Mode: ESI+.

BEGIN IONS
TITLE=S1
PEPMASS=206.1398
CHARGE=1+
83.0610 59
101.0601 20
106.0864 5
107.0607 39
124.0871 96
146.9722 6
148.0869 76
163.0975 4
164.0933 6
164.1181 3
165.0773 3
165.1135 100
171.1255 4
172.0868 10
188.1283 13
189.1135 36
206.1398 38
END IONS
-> Ion formula C10H16N5+; adduct and structure open. RT = 0.7 min

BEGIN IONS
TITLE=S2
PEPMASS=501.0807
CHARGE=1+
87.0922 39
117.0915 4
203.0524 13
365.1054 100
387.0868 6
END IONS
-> Unassigned. RT = 0.7 min

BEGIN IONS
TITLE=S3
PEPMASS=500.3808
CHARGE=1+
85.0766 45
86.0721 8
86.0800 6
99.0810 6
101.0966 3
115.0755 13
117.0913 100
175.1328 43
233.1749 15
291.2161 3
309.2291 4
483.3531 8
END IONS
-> PPG (8), CC(O)COC(C)COC(C)COC(C)COC(C)COC(C)COC(C)COC(C)CO or a close isomer (C24H50O9, [M+NH4]+). Class: Organooxygen compounds. RT = 0.8 min.
Candidates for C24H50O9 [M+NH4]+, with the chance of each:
- PPG (8), CC(O)COC(C)COC(C)COC(C)COC(C)COC(C)COC(C)COC(C)CO, p=37%
- OCCCOCCCOCCCOCCCOCCCOCCCOCCCOCCCO, p=5%
- CC(O)COC(C)COC(C)COC(C)COCC(C)OCC(C)OCC(C)OCC(C)O, p=4%
- none of these, p=54%

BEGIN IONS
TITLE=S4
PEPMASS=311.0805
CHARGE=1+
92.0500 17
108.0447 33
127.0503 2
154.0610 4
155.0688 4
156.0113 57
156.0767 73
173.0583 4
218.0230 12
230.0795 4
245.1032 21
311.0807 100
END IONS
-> Putatively Sulfadimethoxine (C12H14N4O4S, [M+H]+): COc1cc(NS(=O)(=O)c2ccc(N)cc2)nc(OC)n1. Class: Benzenoids / Benzene and substituted derivatives. RT = 0.8 min

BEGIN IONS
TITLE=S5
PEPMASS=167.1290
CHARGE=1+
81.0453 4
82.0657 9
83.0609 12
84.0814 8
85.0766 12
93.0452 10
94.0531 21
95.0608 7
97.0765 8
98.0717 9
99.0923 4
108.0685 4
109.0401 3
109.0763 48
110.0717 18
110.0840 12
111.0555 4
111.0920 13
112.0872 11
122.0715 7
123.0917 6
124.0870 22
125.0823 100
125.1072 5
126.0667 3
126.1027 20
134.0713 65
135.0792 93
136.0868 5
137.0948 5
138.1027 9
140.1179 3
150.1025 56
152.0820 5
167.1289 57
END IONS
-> C8H15N4+; most likely C8H14N4 as [M+H]+. No structure assigned. RT = 0.8 min

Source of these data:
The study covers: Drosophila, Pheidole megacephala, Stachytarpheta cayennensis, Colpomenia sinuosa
Instrument: Q Exactive
This injection: latitude and longitude as deposited: 21.63 N, 158.05 W; method: C18 reverse phase, positive mode, Q Exactive; extract: methanol-water (7:3)
Data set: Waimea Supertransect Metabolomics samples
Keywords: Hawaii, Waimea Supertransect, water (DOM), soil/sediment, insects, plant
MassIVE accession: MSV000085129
